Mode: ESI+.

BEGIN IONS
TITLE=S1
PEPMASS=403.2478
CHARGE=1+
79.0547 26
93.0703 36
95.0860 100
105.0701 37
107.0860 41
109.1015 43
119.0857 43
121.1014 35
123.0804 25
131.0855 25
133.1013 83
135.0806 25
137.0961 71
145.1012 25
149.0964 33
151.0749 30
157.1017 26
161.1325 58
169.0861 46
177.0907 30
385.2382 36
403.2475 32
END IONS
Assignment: The ion is C24H35O5+. (p = 1.00). Retention 632 s.

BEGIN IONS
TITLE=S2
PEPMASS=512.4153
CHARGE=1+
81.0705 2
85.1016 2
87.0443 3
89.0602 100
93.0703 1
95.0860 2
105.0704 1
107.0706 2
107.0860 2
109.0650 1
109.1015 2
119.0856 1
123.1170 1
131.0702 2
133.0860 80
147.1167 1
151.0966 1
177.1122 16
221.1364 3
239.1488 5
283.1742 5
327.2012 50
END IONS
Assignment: Likely formula C26H54O8 ([M+NH4]+, ion C26H58NO8+). Class: Organooxygen compounds. (p = 0.95). Retention 635 s.
Possible structures for C26H54O8 [M+NH4]+ (probability): 30% Dodecylheptaglycol, CCCCCCCCCCCCOCCOCCOCCOCCOCCOCCOCCO; 5% CCCCCCCCCCC(C)OCCOCCOCCOCCOCCOCCOCCO (in silico); 65% something else

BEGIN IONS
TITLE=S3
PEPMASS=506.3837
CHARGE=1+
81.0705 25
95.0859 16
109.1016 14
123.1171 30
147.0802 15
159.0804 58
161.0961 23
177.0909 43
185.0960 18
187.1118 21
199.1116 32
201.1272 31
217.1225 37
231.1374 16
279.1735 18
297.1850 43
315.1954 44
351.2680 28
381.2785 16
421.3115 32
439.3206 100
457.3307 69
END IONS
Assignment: Main product ions: 439.3206 C29H43O3+, 177.0909 C11H13O2+, 159.0804 C11H11O+. Likely formula C30H48O5 ([M+NH4]+, ion C30H52NO5+). (p = 0.95). Retention 637 s.

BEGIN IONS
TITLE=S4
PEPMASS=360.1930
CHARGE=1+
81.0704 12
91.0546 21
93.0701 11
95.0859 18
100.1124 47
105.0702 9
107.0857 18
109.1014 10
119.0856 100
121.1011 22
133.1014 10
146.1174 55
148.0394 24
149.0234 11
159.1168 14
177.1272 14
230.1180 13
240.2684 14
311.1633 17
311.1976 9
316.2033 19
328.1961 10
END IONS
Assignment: The ion is C22H27NNaO2+. This ion alone may not settle the call. (p = 0.97). Retention 643 s.

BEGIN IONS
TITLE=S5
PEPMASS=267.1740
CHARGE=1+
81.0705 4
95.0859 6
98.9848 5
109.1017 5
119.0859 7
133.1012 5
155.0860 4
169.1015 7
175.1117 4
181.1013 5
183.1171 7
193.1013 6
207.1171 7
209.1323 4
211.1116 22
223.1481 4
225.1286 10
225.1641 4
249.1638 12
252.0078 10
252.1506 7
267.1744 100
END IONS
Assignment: Assigned ions: 249.1638 C19H21+, 225.1286 C16H17O+, 211.1116 C15H15O+, 169.1015 C13H13+. The ion is C19H23O+. (p = 1.00). Retention 644 s.

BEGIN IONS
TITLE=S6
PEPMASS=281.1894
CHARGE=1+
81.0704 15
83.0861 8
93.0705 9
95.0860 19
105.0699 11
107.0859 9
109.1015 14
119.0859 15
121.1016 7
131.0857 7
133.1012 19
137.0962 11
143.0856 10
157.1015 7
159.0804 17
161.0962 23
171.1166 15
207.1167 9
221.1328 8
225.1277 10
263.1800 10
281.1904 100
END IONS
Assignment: The ion is C20H25O+. (p = 1.00). Retention 647 s.

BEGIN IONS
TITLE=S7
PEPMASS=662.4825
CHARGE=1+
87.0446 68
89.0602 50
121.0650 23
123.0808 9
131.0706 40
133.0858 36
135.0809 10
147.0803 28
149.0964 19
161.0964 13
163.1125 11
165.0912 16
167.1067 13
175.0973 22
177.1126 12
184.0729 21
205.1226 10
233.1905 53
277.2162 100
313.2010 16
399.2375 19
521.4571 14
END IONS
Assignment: The ion is C35H68NO10+. (p = 0.97). Retention 648 s.

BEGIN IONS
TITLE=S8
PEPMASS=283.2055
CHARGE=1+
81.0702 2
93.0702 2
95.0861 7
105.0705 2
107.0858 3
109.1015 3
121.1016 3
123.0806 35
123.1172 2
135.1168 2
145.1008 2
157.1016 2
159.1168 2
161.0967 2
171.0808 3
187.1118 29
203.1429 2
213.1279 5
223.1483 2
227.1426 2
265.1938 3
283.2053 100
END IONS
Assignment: The ion is C20H27O+. (p = 1.00). Retention 657 s.

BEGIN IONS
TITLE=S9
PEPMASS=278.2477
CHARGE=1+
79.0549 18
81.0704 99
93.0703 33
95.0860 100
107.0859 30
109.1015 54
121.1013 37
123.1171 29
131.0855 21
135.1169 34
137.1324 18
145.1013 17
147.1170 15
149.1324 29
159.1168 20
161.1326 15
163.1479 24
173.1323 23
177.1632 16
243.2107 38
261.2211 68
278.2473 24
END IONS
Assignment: The ion is C18H32NO+. (p = 0.96). Retention 658 s.

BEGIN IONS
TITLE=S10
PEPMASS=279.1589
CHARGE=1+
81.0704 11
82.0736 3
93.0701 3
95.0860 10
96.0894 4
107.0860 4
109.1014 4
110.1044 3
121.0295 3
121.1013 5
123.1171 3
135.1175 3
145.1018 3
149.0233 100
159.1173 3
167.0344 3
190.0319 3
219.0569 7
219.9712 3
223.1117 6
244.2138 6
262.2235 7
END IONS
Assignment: Main product ions: 149.0233 C8H5O3+, 95.0860 C7H11+, 81.0704 C6H9+. Likely formula C16H22O4 ([M+H]+, ion C16H23O4+). Class: Benzene and substituted derivatives. (p = 1.00). Retention 660 s.
Possible structures for C16H22O4 [M+H]+ (probability): 29% Dibutyl phthalate, CCCCOC(=O)c1ccccc1C(=O)OCCCC; 11% Di-tert-butyl phthalate, CC(C)(C)OC(=O)c1ccccc1C(=O)OC(C)(C)C; 6% Diisobutyl phthalate, CC(C)COC(=O)c1ccccc1C(=O)OCC(C)C; 6% di-sec-butyl phthalate, CCC(C)OC(=O)c1ccccc1C(=O)OC(C)CC; 48% something else

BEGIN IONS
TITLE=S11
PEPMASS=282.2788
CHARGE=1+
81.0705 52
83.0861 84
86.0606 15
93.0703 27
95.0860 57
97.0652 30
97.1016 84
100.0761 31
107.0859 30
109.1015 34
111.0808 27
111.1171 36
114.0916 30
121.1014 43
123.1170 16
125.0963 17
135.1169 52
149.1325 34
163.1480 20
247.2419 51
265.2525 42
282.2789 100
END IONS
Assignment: FA 18:1 amide, C18H35NO, [M+H]+ (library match). Class: fatty acid amide. Retention 671 s.

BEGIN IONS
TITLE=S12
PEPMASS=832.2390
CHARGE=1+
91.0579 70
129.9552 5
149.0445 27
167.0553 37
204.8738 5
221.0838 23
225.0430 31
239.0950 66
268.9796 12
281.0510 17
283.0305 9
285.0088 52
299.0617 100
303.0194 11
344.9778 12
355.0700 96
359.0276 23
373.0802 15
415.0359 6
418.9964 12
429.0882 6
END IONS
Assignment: No confident match or formula. Retention 740 s.

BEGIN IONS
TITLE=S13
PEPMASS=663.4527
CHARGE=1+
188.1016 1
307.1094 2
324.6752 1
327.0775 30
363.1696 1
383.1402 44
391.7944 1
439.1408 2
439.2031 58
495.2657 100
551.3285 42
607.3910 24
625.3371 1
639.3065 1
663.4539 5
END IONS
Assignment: The ion is C42H64O4P+. Class: Organic phosphoric acids and derivatives. (p = 0.99). Retention 745 s.

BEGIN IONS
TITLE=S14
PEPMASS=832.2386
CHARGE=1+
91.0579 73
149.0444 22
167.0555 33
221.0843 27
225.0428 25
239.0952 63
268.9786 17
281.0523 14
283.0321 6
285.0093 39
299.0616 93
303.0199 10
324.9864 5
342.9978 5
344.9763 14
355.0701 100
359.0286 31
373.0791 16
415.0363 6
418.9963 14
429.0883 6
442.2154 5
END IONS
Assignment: No confident match or formula. Retention 746 s.

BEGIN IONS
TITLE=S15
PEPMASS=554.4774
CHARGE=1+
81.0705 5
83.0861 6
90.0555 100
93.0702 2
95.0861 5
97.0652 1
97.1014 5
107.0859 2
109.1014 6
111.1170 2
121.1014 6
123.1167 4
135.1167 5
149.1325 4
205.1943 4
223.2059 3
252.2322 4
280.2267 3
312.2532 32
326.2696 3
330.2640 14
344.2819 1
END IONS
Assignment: The ion is C33H64NO5+. Class: Carboxylic acids and derivatives. (p = 1.00). Retention 749 s.

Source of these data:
Source given for the study: environmental samples
Instrument: Q Exactive
Material: seawater dissolved organic matter
Extract: solid-phase extraction, PPL cartridge
Setting: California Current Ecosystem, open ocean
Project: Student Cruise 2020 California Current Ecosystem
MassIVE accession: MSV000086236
